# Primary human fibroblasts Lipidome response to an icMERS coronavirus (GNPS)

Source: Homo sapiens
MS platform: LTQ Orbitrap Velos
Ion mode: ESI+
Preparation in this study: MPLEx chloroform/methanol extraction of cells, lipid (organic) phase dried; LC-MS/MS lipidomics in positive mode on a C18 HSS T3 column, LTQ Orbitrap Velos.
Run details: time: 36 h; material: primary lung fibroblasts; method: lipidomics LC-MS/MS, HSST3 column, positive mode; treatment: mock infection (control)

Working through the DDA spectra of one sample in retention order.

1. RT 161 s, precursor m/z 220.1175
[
peak 90.0550 I=73 C3H8NO2+
peak 91.0539 I=3
peak 98.0237 I=7 C4H4NO2+
peak 103.0753 I=7 C5H11O2+
peak 116.0342 I=24 C4H6NO3+
peak 124.0758 I=8 C7H10NO+
peak 138.1279 I=4
peak 142.0861 I=6 C7H12NO2+
peak 149.0596 I=27
peak 150.0628 I=7
peak 156.1017 I=3 C8H14NO2+
peak 159.1164 I=4
peak 160.0749 I=4
peak 160.0965 I=7 C7H14NO3+
peak 160.1206 I=3
peak 161.0957 I=3
peak 164.0453 I=15
peak 164.1069 I=4
peak 166.0858 I=5 C9H12NO2+
peak 173.0956 I=3
peak 174.0908 I=16
peak 174.1118 I=8 C8H16NO3+
peak 176.1172 I=3
peak 177.0913 I=4
peak 184.0966 I=67 C9H14NO3+
peak 191.0702 I=7
peak 191.1064 I=6
peak 192.1122 I=5
peak 201.1272 I=5
peak 202.0321 I=11
peak 202.0854 I=15
peak 202.1071 I=100 C9H16NO4+
peak 202.1584 I=18
]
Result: Formula C9H17NO5, ion [M+H]+. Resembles pantothenic acid (CC(C)(CO)C(O)C(=O)NCCC(=O)O) but not peak for peak; possibly an isomer. Belongs to Organooxygen compounds.

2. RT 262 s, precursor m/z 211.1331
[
peak 97.0648 I=3
peak 107.0855 I=8 C8H11+
peak 109.0648 I=4
peak 109.1012 I=5 C8H13+
peak 111.0806 I=3
peak 113.0597 I=4
peak 115.0753 I=5 C6H11O2+
peak 119.0856 I=7 C9H11+
peak 121.1011 I=3
peak 123.0804 I=12 C8H11O+
peak 123.1168 I=7 C9H15+
peak 133.1009 I=4
peak 135.0804 I=2
peak 137.0960 I=6 C9H13O+
peak 139.0725 I=3
peak 140.0761 I=3
peak 147.1167 I=33 C11H15+
peak 149.1324 I=4
peak 151.0748 I=2
peak 151.1116 I=100 C10H15O+
peak 153.0909 I=6 C9H13O2+
peak 164.1068 I=5
peak 165.1273 I=16 C11H17O+
peak 169.1218 I=2
peak 175.1115 I=16 C12H15O+
peak 193.1220 I=49 C12H17O2+
peak 211.1324 I=48 C12H19O3+ precursor
]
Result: Likely formula C12H18O3 ([M+H]+, ion C12H19O3+). Estimated probability 0.85.

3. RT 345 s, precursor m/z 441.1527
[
peak 102.0914 I=3
peak 119.0491 I=16 C8H7O+
peak 123.0416 I=2 C5H8NaO2+
peak 123.1168 I=1 C9H15+
peak 129.0546 I=1 C6H9O3+
peak 137.0579 I=1 C6H10NaO2+
peak 140.1434 I=1
peak 169.0474 I=1 C6H10NaO4+
peak 179.1041 I=1
peak 181.0833 I=2 C8H14NaO3+
peak 184.1693 I=3
peak 193.0832 I=1 C9H14NaO3+
peak 195.0989 I=2 C9H16NaO3+
peak 197.0778 I=1 C8H14NaO4+
peak 227.2124 I=1
peak 235.1303 I=2 C12H20NaO3+
peak 237.1090 I=1 C11H18NaO4+
peak 237.1456 I=1
peak 249.1458 I=1
peak 251.1252 I=1 C12H20NaO4+
peak 253.1411 I=1
peak 255.1199 I=2 C11H20NaO5+
peak 267.1208 I=1
peak 269.1354 I=1
peak 283.1165 I=1
peak 287.0887 I=2 C14H16NaO5+
peak 293.1724 I=1
peak 295.1511 I=1
peak 305.0994 I=16 C14H18NaO6+
peak 309.1671 I=2
peak 325.1622 I=2
peak 353.1930 I=2
peak 367.2083 I=1
peak 381.2237 I=1
peak 423.1416 I=1 C22H24NaO7+
peak 441.1513 I=100 C22H26NaO8+ precursor
]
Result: Likely formula C22H26O8 ([M+Na]+, ion C22H26NaO8+). Estimated probability 0.93.
Structure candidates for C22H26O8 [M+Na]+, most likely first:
- Cc1ccc(C(=O)OCC(O)C(O)C(O)C(O)COC(=O)c2ccc(C)cc2)cc1 (in silico): 0.13
- O=C(Cc1ccccc1)OCC(O)C(O)C(O)C(O)COC(=O)Cc1ccccc1: 0.03
- something else: 0.84

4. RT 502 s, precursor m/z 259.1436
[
peak 175.0865 I=1
peak 176.0943 I=2 C10H12N2O+•
peak 177.0787 I=1
peak 245.1285 I=15 C14H17N2O2+
peak 259.1444 I=100 C15H19N2O2+ precursor
]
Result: The ion is C15H19N2O2+. Estimated probability 0.99.

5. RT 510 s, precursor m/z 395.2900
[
peak 95.0857 I=12 C7H11+
peak 97.0649 I=9 C6H9O+
peak 101.0592 I=7 C5H9O2+
peak 109.1012 I=18 C8H13+
peak 119.0490 I=100 C8H7O+
peak 121.1017 I=11 C9H13+
peak 123.0804 I=23 C8H11O+
peak 123.1167 I=39 C9H15+
peak 135.0797 I=8 C9H11O+
peak 135.1165 I=9 C10H15+
peak 137.0594 I=9 C8H9O2+
peak 140.1070 I=12 C8H14NO+
peak 140.1430 I=17 C9H18N+
peak 149.0592 I=16 C9H9O2+
peak 165.0902 I=8 C10H13O2+
peak 168.1017 I=20 C9H14NO2+
peak 169.0863 I=10 C9H13O3+
peak 181.0841 I=8
peak 210.1858 I=12 C13H24NO+
peak 225.1121 I=9 C12H17O4+
peak 227.1031 I=13 C10H15N2O4+
peak 237.1113 I=11 C13H17O4+
peak 239.1629 I=25 C14H23O3+
peak 259.0958 I=8
peak 279.1556 I=10
peak 283.1862 I=9
peak 307.1483 I=7
peak 311.1594 I=8
peak 313.1763 I=8
peak 337.2028 I=7
peak 342.2790 I=17
peak 343.2628 I=28
peak 360.2879 I=16
peak 361.2721 I=8
peak 377.2892 I=13
peak 378.2652 I=72 C22H36NO4+
]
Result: Ion formula probably C22H39N2O4+. Estimated probability 0.66.

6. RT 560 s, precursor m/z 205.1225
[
peak 107.0492 I=2 C7H7O+
peak 109.1012 I=1
peak 121.1012 I=1 C9H13+
peak 135.0804 I=7 C9H11O+
peak 135.1167 I=1 C10H15+
peak 149.0596 I=2 C9H9O2+
peak 149.0960 I=4 C10H13O+
peak 149.1325 I=2 C11H17+
peak 159.0804 I=1 C11H11O+
peak 159.1168 I=1
peak 163.1116 I=2 C11H15O+
peak 163.1482 I=1
peak 176.0829 I=1
peak 177.0547 I=4
peak 177.0909 I=9 C11H13O2+
peak 177.1273 I=18 C12H17O+
peak 187.0750 I=1
peak 187.1116 I=2 C13H15O+
peak 205.1221 I=100 C13H17O2+ precursor
]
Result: The ion is C13H17O2+. Estimated probability 0.99.

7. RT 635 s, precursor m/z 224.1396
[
peak 102.0915 I=1 C5H12NO+
peak 123.0554 I=10 C6H7N2O+
peak 124.0393 I=3 C6H6NO2+
peak 141.0659 I=8 C6H9N2O2+
peak 150.0662 I=1 C7H8N3O+
peak 165.0546 I=1
peak 206.1293 I=1 C11H16N3O+
peak 207.1127 I=10 C11H15N2O2+
peak 224.1394 I=100 C11H18N3O2+ precursor
]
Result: Likely formula C11H17N3O2 ([M+H]+, ion C11H18N3O2+). Estimated probability 0.92.

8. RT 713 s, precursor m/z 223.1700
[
peak 137.0593 I=1 C8H9O2+
peak 139.0499 I=1
peak 139.0753 I=2 C8H11O2+
peak 152.0830 I=1 C9H12O2+•
peak 153.0910 I=3 C9H13O2+
peak 164.9577 I=1
peak 166.0579 I=1
peak 166.0990 I=1 C10H14O2+•
peak 167.1066 I=3 C10H15O2+
peak 181.1218 I=1 C11H17O2+
peak 223.1689 I=100 C14H23O2+ precursor
]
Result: Likely formula C14H22O2 ([M+H]+, ion C14H23O2+). Estimated probability 0.97.

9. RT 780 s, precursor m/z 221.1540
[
peak 99.0805 I=1 C6H11O+
peak 107.0493 I=1 C7H7O+
peak 119.0491 I=1 C8H7O+
peak 123.0441 I=1 C7H7O2+
peak 133.0647 I=1 C9H9O+
peak 135.0804 I=2 C9H11O+
peak 137.0596 I=3 C8H9O2+
peak 147.0804 I=12 C10H11O+
peak 149.0594 I=1 C9H9O2+
peak 149.0961 I=1 C10H13O+
peak 151.0753 I=11 C9H11O2+
peak 161.0959 I=1 C11H13O+
peak 163.1116 I=1 C11H15O+
peak 165.0545 I=3
peak 165.0909 I=11 C10H13O2+
peak 175.1116 I=2 C12H15O+
peak 179.1066 I=2 C11H15O2+
peak 193.1220 I=2 C12H17O2+
peak 203.1428 I=3 C14H19O+
peak 221.1533 I=100 C14H21O2+ precursor
]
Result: The ion is C14H21O2+. Likely class: Organooxygen compounds. Estimated probability 1.00.

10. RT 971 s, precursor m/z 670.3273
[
peak 103.0389 I=15 C4H7O3+
peak 106.8867 I=4
peak 124.1132 I=2
peak 125.0968 I=3
peak 147.1157 I=3
peak 184.0744 I=3
peak 184.8917 I=3
peak 228.2636 I=3
peak 271.2205 I=3
peak 326.3802 I=3
peak 337.0229 I=15
peak 384.1764 I=3
peak 388.3491 I=3
peak 391.0706 I=4
peak 393.0863 I=14
peak 467.1078 I=5
peak 469.1150 I=11 C23H14FN8O3+
peak 495.1406 I=3
peak 523.1636 I=59 C29H22FN5O4+•
peak 525.1789 I=35 C27H22FN8O3+
peak 541.1762 I=18 C27H22FN8O4+
peak 547.5433 I=3
peak 551.1977 I=4
peak 579.2263 I=100 C33H30FN5O4+•
peak 581.2414 I=18 C31H30FN8O3+
peak 597.2365 I=48 C31H30FN8O4+
peak 635.2897 I=14 C35H36FN8O3+
peak 653.3041 I=5 C35H38FN8O4+
]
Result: Formula C35H40FN9O4 ([M+H]+), rings plus double bonds: 20. No structure assigned.

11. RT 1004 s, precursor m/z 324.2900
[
peak 95.0856 I=32 C7H11+
peak 97.1012 I=5 C7H13+
peak 107.0855 I=3
peak 109.1012 I=32 C8H13+
peak 113.0962 I=6 C7H13O+
peak 114.1278 I=4
peak 121.1011 I=5 C9H13+
peak 123.1168 I=17 C9H15+
peak 125.0959 I=4
peak 127.1117 I=3
peak 128.1433 I=3
peak 133.1010 I=3
peak 135.1168 I=5 C10H15+
peak 137.1324 I=9 C10H17+
peak 147.1167 I=4
peak 149.1323 I=5 C11H17+
peak 151.1480 I=5 C11H19+
peak 161.1324 I=6 C12H17+
peak 163.1480 I=4 C12H19+
peak 165.1637 I=3
peak 173.1324 I=3
peak 175.1478 I=4
peak 179.1430 I=4
peak 195.1739 I=4 C13H23O+
peak 209.1533 I=4 C13H21O2+
peak 223.1690 I=4 C14H23O2+
peak 237.1846 I=4
peak 251.2004 I=4
peak 261.2574 I=4 C19H33+
peak 263.7328 I=11
peak 271.2417 I=6 C20H31+
peak 279.2680 I=9 C19H35O+
peak 289.2523 I=18 C20H33O+
peak 296.2945 I=3
peak 307.2629 I=100 C20H35O2+
peak 324.2894 I=24 C20H38NO2+ precursor
]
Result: The ion is C20H38NO2+. Estimated probability 1.00.

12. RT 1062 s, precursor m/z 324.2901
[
peak 93.0700 I=3
peak 95.0856 I=20 C7H11+
peak 97.1012 I=4 C7H13+
peak 107.0855 I=3
peak 109.1012 I=17 C8H13+
peak 121.1011 I=8 C9H13+
peak 123.1168 I=16 C9H15+
peak 133.1011 I=9 C10H13+
peak 135.1168 I=10 C10H15+
peak 137.1324 I=8 C10H17+
peak 141.1273 I=15 C9H17O+
peak 147.1168 I=3
peak 149.0959 I=3
peak 149.1324 I=9 C11H17+
peak 151.1116 I=3
peak 151.1480 I=4
peak 153.1272 I=8 C10H17O+
peak 163.1116 I=3
peak 163.1480 I=3
peak 165.1637 I=3
peak 167.1430 I=5 C11H19O+
peak 173.1324 I=3
peak 181.1220 I=4
peak 181.1585 I=3
peak 183.1377 I=3
peak 187.1478 I=3
peak 195.1377 I=4 C12H19O2+
peak 198.1485 I=3
peak 209.1534 I=4
peak 223.1689 I=4 C14H23O2+
peak 261.2574 I=5 C19H33+
peak 271.2418 I=7 C20H31+
peak 279.2679 I=15 C19H35O+
peak 289.2523 I=22 C20H33O+
peak 307.2628 I=100 C20H35O2+
peak 324.2894 I=14 C20H38NO2+ precursor
]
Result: The ion is C20H38NO2+. Estimated probability 1.00.

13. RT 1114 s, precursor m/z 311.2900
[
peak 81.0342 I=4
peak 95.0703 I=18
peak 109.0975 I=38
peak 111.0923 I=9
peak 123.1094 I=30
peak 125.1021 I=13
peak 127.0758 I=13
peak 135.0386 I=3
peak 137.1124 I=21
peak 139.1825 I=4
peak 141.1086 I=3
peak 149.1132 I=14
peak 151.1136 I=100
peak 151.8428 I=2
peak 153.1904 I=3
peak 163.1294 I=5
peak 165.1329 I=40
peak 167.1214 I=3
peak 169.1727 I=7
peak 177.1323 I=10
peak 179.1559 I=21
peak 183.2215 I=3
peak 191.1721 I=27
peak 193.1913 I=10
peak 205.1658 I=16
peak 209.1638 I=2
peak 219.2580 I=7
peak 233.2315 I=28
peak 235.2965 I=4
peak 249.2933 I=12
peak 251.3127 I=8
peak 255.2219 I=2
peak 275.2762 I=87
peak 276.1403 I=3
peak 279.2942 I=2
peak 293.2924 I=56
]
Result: Not annotated.

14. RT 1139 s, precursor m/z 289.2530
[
peak 95.0856 I=3 C7H11+
peak 109.1012 I=4 C8H13+
peak 119.0856 I=1 C9H11+
peak 121.1011 I=3 C9H13+
peak 123.1168 I=3 C9H15+
peak 133.1010 I=2 C10H13+
peak 135.0803 I=3 C9H11O+
peak 135.1167 I=3 C10H15+
peak 137.1324 I=3 C10H17+
peak 147.1167 I=5 C11H15+
peak 149.0595 I=2
peak 149.1323 I=5 C11H17+
peak 151.1116 I=2 C10H15O+
peak 161.1324 I=3 C12H17+
peak 163.1480 I=5 C12H19+
peak 175.1478 I=4 C13H19+
peak 177.0906 I=2
peak 177.1636 I=3 C13H21+
peak 187.1115 I=1
peak 187.1479 I=2 C14H19+
peak 189.1636 I=3 C14H21+
peak 191.1066 I=2
peak 191.1790 I=2 C14H23+
peak 201.1269 I=2
peak 201.1634 I=2 C15H21+
peak 205.1220 I=4
peak 215.1416 I=1
peak 215.1790 I=15 C16H23+
peak 217.1947 I=4 C16H25+
peak 219.1376 I=4
peak 231.2103 I=1 C17H27+
peak 233.1897 I=12 C16H25O+
peak 261.2574 I=1 C19H33+
peak 271.2053 I=3
peak 271.2418 I=31 C20H31+
peak 289.2522 I=100 C20H33O+ precursor
]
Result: The ion is C20H33O+. Estimated probability 1.00.

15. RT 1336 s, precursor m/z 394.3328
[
peak 98.0965 I=1 C6H12N+
peak 116.1070 I=1 C6H14NO+
peak 134.1174 I=1
peak 156.1383 I=3 C9H18NO+
peak 174.1489 I=14 C9H20NO2+
peak 261.2212 I=1 C18H29O+
peak 376.3208 I=11 C24H42NO2+
peak 394.3315 I=100 C24H44NO3+ precursor
]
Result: Likely formula C24H43NO3 ([M+H]+, ion C24H44NO3+). Estimated probability 0.88.

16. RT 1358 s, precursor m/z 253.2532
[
peak 95.0857 I=15 C7H11+
peak 97.1013 I=5 C7H13+
peak 109.1012 I=11 C8H13+
peak 111.1169 I=2 C8H15+
peak 123.1169 I=6 C9H15+
peak 137.1324 I=2 C10H17+
peak 151.1481 I=1 C11H19+
peak 193.1950 I=1
peak 211.2059 I=1 C14H27O+
peak 235.2418 I=1
peak 253.2524 I=100 C17H33O+ precursor
]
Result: The ion is C17H33O+. Estimated probability 1.00.
Structure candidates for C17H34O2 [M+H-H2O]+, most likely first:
- 1-hydroxyheptadecan-4-one, CCCCCCCCCCCCCC(=O)CCCO: 0.11
- 2-hydroxyheptadecan-4-one, CCCCCCCCCCCCCC(=O)CC(C)O: 0.09
- 4-hydroxyheptadecan-6-one, CCCCCCCCCCCC(=O)CC(O)CCC: 0.09
- FA 17:0, CCCCCCCCCCCCCCCCC(=O)O: 0.05
- something else: 0.66

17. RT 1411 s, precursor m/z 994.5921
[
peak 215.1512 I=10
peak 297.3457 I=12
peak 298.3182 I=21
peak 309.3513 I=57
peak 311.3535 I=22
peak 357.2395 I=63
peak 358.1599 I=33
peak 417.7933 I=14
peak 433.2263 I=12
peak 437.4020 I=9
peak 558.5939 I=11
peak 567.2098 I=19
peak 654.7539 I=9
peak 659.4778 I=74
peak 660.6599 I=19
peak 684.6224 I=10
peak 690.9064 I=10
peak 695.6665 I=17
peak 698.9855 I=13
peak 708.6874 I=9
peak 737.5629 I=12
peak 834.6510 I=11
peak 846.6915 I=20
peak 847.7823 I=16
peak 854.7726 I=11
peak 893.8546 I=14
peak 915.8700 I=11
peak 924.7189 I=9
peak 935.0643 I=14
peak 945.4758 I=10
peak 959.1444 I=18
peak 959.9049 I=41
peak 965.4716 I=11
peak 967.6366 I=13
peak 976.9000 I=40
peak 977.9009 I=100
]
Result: Not annotated.

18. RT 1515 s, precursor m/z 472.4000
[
peak 99.0441 I=3
peak 115.0390 I=3
peak 143.0702 I=4
peak 159.0651 I=54 C7H11O4+
peak 314.3415 I=7 C20H44NO+
peak 340.3572 I=100 C22H46NO+
peak 358.3676 I=6 C22H48NO2+
peak 454.3896 I=3
peak 472.3993 I=89 C27H54NO5+ precursor
]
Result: Ion formula probably C27H54NO5+. Estimated probability 0.87.
